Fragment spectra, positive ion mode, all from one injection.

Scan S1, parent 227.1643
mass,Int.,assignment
85.0656,68,C5H9O+
119.0861,76,C9H11+
121.1017,999,C9H13+
131.0860,83,C10H11+ (C3H12O3 lost)
149.0966,113,C10H13O+ (C3H10O2 lost)
163.1121,228,C11H15O+ (C2H8O2 lost)
173.1330,175,C13H17+ (3 H2O lost)
181.1228,163,C11H17O2+ (C2H6O lost)
191.1072,333,
209.1178,119,
ID: Ion C13H23O3+, likely [M+H]+ of C13H22O3; structure open. It comes off at 680 s.

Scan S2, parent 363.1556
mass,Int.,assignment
152.0711,243,C8H10NO2+
166.0868,356,C9H12NO2+
194.0818,999,C10H12NO3+
251.0476,68,
275.1399,117,C15H19N2O3+ (C3H4O3 lost)
303.1349,137,C16H19N2O4+ (C2H4O2 lost)
ID: Ion formula probably C18H23N2O6+. It comes off at 682 s.

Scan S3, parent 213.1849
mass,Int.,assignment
95.0861,183,C7H11+
99.0810,129,C6H11O+
107.0861,198,C8H11+
111.0809,92,C7H11O+
121.1016,344,
133.1016,91,C10H13+ (C3H12O2 lost)
135.1171,999,C10H15+ (C3H10O2 lost)
149.1328,108,C11H17+ (C2H8O2 lost)
177.1289,88,
177.1641,694,C13H21+ (2 H2O lost)
ID: Ion C13H25O2+, likely [M+H]+ of C13H24O2; structure open. It comes off at 683 s.

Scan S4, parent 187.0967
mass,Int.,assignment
67.0552,81,C5H7+
79.0551,111,C6H7+
81.0707,279,C6H9+
95.0863,385,C7H11+ (C2H4O4 lost)
105.0705,108,C8H9+ (CH6O4 lost)
109.1018,164,C8H13+ (CH2O4 lost)
123.0810,999,C8H11O+ (CH2O2 + H2O lost)
141.0915,164,C8H13O2+ (CH2O2 lost)
151.0759,224,C9H11O2+ (2 H2O lost)
169.0866,88,C9H13O3+ (H2O lost)
ID: Ion C9H15O4+, likely [M+H]+ of C9H14O4; structure open. It comes off at 683 s.

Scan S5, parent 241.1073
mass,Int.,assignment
81.0343,175,C5H5O+
117.0704,999,C9H9+
119.0861,121,C9H11+
121.0654,108,C8H9O+
135.0809,192,C9H11O+
149.0966,164,C10H13O+ (C2H4O4 lost)
163.0759,319,C10H11O2+ (C2H6O3 lost)
177.0916,375,C11H13O2+ (CH2O2 + H2O lost)
195.1013,352,
205.0867,110,C12H13O3+ (2 H2O lost)
ID: Ion C12H17O5+, likely [M+H]+ of C12H16O5; structure open. It comes off at 682 s.

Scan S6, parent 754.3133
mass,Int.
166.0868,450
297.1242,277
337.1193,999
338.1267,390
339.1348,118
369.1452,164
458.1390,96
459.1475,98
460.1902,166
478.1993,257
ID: No annotation. It comes off at 683 s.

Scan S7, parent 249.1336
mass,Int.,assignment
81.0707,105,C6H9+
93.0706,81,C7H9+
95.0863,103,C7H11+
107.0862,79,C8H11+
121.1017,213,C9H13+
135.1174,110,C10H15+
137.0462,999,C4H9O5+
149.0966,98,C10H13O+
167.1072,124,C10H15O2+ (CH6O4 lost)
195.1387,96,
ID: The ion is C11H21O6+. This ion alone may not settle the call. It comes off at 682 s.

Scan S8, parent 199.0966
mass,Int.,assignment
69.0708,222,C5H9+
93.0706,173,C7H9+
107.0862,204,C8H11+ (C2H4O4 lost)
123.0810,149,C8H11O+ (C2H4O3 lost)
125.0966,567,C8H13O+ (C2H2O3 lost)
135.0809,145,C9H11O+ (CH2O2 + H2O lost)
139.0394,169,C7H7O3+ (C3H8O lost)
140.0472,545,C7H8O3+•
153.0915,999,C9H13O2+ (CH2O2 lost)
181.0867,179,C10H13O3+ (H2O lost)
ID: Ion C10H15O4+, likely [M+H]+ of C10H14O4; structure open. It comes off at 681 s.

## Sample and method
Species: Mus musculus
Mass spectrometer: Q-Exactive
Study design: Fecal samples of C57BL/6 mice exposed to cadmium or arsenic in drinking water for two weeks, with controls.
Time: 2 weeks exposure
Material: feces
Medium: drinking water
Strain: C57BL/6
Method: nanoLC Q-Exactive positive DDA
Data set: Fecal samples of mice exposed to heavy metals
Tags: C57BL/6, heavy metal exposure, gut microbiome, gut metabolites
